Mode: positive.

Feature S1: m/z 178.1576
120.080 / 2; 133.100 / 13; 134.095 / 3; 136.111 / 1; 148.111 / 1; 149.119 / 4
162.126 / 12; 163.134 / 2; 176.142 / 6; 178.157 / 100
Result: Likely formula C12H19N ([M+H]+, ion C12H20N+). Class: Benzene and substituted derivatives. Eluted at 734 s.
Ranked candidates for C12H19N [M+H]+: 30% 2,6-Diisopropylaniline, CC(C)c1cccc(C(C)C)c1N; 70% not listed

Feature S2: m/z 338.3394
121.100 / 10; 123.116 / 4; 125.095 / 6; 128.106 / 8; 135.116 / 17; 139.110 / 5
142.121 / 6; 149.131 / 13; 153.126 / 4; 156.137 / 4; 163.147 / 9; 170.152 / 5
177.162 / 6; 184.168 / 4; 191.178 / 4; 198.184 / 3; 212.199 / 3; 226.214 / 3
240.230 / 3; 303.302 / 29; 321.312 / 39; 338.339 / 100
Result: Lipid FA 22:1 amide (C22H43NO, [M+H]+), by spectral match. Compound class: fatty acid amide. Eluted at 736 s.

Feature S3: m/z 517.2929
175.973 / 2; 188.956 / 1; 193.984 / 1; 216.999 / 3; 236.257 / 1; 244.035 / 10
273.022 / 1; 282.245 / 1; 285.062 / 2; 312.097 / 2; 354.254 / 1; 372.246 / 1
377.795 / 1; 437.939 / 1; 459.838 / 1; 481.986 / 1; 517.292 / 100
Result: Unassigned. Eluted at 737 s.

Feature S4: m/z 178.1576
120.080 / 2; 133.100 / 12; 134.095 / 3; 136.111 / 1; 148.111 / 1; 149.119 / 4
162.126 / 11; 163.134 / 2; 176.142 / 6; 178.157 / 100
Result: Likely formula C12H19N ([M+H]+, ion C12H20N+). Class: Benzene and substituted derivatives. Eluted at 740 s.
Ranked candidates for C12H19N [M+H]+: 30% 2,6-Diisopropylaniline, CC(C)c1cccc(C(C)C)c1N; 70% not listed

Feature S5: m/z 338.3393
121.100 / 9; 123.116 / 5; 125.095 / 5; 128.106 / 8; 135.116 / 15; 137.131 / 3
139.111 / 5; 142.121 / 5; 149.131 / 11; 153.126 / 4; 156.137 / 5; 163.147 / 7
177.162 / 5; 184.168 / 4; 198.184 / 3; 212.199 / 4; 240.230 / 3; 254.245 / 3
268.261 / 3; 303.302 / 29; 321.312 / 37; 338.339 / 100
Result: FA 22:1 amide, C22H43NO, [M+H]+ (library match). (fatty acid amide). Eluted at 741 s.

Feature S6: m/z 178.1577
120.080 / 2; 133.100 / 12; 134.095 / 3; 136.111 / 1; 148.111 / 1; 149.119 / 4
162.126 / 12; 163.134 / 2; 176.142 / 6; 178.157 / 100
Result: Likely formula C12H19N ([M+H]+, ion C12H20N+). Class: Benzene and substituted derivatives. Eluted at 746 s.
Ranked candidates for C12H19N [M+H]+: 30% 2,6-Diisopropylaniline, CC(C)c1cccc(C(C)C)c1N; 70% not listed

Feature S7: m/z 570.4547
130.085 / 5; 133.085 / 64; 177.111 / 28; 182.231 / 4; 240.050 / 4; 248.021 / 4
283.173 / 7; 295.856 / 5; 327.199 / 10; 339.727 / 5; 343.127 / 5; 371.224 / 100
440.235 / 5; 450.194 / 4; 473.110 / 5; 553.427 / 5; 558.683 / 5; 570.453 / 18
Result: Likely formula C29H60O9 ([M+NH4]+, ion C29H64NO9+). Eluted at 747 s.
Ranked candidates for C29H60O9 [M+NH4]+: 23% CCCCCCCCCCCC(C)OCCOCCOCCOCCOCCOCCOCCOCCO; 6% CCCCCCCCCCCCCOCCOCCOCCOCCOCCOCCOCCOCCO; 3% CCCCCCC(CCCCCC)OCCOCCOCCOCCOCCOCCOCCOCCO (in silico); 68% not listed

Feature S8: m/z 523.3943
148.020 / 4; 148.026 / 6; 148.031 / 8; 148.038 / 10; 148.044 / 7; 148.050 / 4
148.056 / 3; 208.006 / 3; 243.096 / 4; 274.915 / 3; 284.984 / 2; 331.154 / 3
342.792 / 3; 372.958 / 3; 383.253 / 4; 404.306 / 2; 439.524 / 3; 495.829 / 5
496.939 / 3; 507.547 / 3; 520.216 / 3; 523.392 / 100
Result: Not annotated. Eluted at 747 s.

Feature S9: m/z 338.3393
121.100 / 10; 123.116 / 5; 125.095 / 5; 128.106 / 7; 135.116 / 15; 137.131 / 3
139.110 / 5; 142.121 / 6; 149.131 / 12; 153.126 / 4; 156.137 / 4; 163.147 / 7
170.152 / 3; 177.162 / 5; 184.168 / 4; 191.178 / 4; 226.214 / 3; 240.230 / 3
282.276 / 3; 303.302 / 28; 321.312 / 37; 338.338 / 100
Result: [M+H]+ of FA 22:1 amide, C22H43NO; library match, given at the level the spectrum supports. Compound class: fatty acid amide. Eluted at 747 s.

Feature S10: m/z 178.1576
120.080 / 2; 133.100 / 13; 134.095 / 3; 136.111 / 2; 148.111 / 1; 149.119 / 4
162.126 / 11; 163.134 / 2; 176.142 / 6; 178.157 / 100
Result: Likely formula C12H19N ([M+H]+, ion C12H20N+). Class: Benzene and substituted derivatives. Eluted at 752 s.
Ranked candidates for C12H19N [M+H]+: 30% 2,6-Diisopropylaniline, CC(C)c1cccc(C(C)C)c1N; 70% not listed

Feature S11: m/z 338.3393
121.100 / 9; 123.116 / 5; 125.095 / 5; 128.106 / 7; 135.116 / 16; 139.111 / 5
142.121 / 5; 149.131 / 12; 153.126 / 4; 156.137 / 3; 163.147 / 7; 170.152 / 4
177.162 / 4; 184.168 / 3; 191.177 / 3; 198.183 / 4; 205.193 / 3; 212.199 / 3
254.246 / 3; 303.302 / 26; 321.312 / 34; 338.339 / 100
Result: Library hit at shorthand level: FA 22:1 amide | C22H43NO | [M+H]+. Double-bond position and branching are not determined. (fatty acid amide). Eluted at 753 s.

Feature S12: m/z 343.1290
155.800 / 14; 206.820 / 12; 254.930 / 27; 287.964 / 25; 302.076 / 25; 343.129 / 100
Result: No annotation. Eluted at 755 s.

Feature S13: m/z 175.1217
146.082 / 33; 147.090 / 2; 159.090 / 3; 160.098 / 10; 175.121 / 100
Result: Likely formula C11H14N2 ([M+H]+, ion C11H15N2+). Eluted at 756 s.
Ranked candidates: 19% 6-methyl-2-propyl-1H-benzimidazole, CCCc1nc2ccc(C)cc2[nH]1 as [M+H]+; 3% 1-ethyl-2,3-dimethylbenzimidazol-3-ium, CCn1c(C)[n+](C)c2ccccc21 as [M]+; 78% not listed

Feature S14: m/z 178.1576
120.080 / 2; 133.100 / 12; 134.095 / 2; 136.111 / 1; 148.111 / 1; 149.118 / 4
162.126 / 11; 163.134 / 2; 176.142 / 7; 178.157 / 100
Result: Likely formula C12H19N ([M+H]+, ion C12H20N+). Class: Benzene and substituted derivatives. Eluted at 758 s.
Ranked candidates for C12H19N [M+H]+: 30% 2,6-Diisopropylaniline, CC(C)c1cccc(C(C)C)c1N; 70% not listed

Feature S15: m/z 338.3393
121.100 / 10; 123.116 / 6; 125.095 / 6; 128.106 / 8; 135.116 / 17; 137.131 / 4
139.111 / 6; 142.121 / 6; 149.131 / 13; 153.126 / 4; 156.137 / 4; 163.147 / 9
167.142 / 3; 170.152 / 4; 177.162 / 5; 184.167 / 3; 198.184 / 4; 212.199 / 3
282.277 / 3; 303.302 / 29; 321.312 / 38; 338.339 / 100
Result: Lipid FA 22:1 amide (C22H43NO, [M+H]+), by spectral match. Double-bond position and branching are not determined. Belongs to fatty acid amide. Eluted at 759 s.

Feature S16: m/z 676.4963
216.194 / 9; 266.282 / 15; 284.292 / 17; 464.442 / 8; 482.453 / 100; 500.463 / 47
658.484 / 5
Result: Likely formula C36H69NO10 ([M+H]+, ion C36H70NO10+). Eluted at 761 s.
Ranked candidates for C36H69NO10 [M+H]+: 19% CCCCCCCCCCCCCCCC(O)C(COC1OC(C(=O)O)C(O)C(O)C1O)NC(=O)C(O)CCCCCCCCCC (in silico); 81% not listed

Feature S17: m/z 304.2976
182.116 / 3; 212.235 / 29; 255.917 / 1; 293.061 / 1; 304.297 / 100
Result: Composition C21H38N+; not identified further. Class: Benzene and substituted derivatives. Eluted at 763 s.

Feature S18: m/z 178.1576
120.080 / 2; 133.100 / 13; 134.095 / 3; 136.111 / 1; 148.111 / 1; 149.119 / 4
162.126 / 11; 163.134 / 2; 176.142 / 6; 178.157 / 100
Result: Likely formula C12H19N ([M+H]+, ion C12H20N+). Class: Benzene and substituted derivatives. Eluted at 764 s.
Ranked candidates for C12H19N [M+H]+: 30% 2,6-Diisopropylaniline, CC(C)c1cccc(C(C)C)c1N; 70% not listed

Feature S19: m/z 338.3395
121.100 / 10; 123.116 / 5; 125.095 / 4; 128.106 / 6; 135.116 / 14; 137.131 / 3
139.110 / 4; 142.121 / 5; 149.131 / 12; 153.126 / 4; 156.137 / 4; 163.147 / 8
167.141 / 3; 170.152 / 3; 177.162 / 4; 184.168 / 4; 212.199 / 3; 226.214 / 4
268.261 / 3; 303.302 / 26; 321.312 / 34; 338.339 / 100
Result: FA 22:1 amide, C22H43NO, [M+H]+ (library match). Belongs to fatty acid amide. Eluted at 765 s.

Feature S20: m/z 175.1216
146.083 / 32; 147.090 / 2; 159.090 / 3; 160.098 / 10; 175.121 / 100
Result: Likely formula C11H14N2 ([M+H]+, ion C11H15N2+). Eluted at 768 s.
Ranked candidates: 19% 6-methyl-2-propyl-1H-benzimidazole, CCCc1nc2ccc(C)cc2[nH]1 as [M+H]+; 3% 1-ethyl-2,3-dimethylbenzimidazol-3-ium, CCn1c(C)[n+](C)c2ccccc21 as [M]+; 78% not listed

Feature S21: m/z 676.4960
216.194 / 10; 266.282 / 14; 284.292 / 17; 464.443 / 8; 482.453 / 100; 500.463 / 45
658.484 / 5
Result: Likely formula C36H69NO10 ([M+H]+, ion C36H70NO10+). Eluted at 768 s.
Ranked candidates for C36H69NO10 [M+H]+: 19% CCCCCCCCCCCCCCCC(O)C(COC1OC(C(=O)O)C(O)C(O)C1O)NC(=O)C(O)CCCCCCCCCC (in silico); 81% not listed

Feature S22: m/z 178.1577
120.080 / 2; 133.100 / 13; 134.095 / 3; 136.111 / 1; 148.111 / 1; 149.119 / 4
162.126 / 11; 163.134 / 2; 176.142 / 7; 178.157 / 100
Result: Likely formula C12H19N ([M+H]+, ion C12H20N+). Class: Benzene and substituted derivatives. Eluted at 770 s.
Ranked candidates for C12H19N [M+H]+: 30% 2,6-Diisopropylaniline, CC(C)c1cccc(C(C)C)c1N; 70% not listed

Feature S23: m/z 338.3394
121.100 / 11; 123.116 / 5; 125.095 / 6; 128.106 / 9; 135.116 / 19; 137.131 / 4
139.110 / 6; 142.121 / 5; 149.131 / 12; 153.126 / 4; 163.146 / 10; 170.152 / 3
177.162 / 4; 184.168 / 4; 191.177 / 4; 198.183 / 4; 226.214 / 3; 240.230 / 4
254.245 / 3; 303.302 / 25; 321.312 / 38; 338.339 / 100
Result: [M+H]+ of FA 22:1 amide, C22H43NO; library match, given at the level the spectrum supports. The chain is known only by its carbons and double bonds. Compound class: fatty acid amide. Eluted at 771 s.

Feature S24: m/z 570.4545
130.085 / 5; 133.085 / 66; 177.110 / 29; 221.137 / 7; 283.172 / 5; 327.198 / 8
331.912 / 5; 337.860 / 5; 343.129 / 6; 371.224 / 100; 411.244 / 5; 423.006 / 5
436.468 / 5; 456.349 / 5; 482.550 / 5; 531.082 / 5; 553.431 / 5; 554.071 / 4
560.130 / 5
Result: Likely formula C29H60O9 ([M+NH4]+, ion C29H64NO9+). Eluted at 773 s.
Ranked candidates for C29H60O9 [M+NH4]+: 23% CCCCCCCCCCCC(C)OCCOCCOCCOCCOCCOCCOCCOCCO; 6% CCCCCCCCCCCCCOCCOCCOCCOCCOCCOCCOCCOCCO; 3% CCCCCCC(CCCCCC)OCCOCCOCCOCCOCCOCCOCCOCCO (in silico); 68% not listed

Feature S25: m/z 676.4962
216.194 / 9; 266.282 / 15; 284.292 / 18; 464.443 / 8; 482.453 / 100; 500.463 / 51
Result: Likely formula C36H69NO10 ([M+H]+, ion C36H70NO10+). Eluted at 774 s.
Ranked candidates for C36H69NO10 [M+H]+: 19% CCCCCCCCCCCCCCCC(O)C(COC1OC(C(=O)O)C(O)C(O)C1O)NC(=O)C(O)CCCCCCCCCC (in silico); 81% not listed

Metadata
Listed for the study as a whole: Synechococcus, environmental samples
Instrument: Orbitrap Fusion
Preparation in this study: Solid-phase extraction (PPL) of marine DOM; LC-MS/MS in positive mode on an Orbitrap Fusion.
Material: algal extract diluted in marine DOM
Method: positive mode MS2, Orbitrap Fusion
Title: DOM Interlab-LCMS 2021 - lab20
Repository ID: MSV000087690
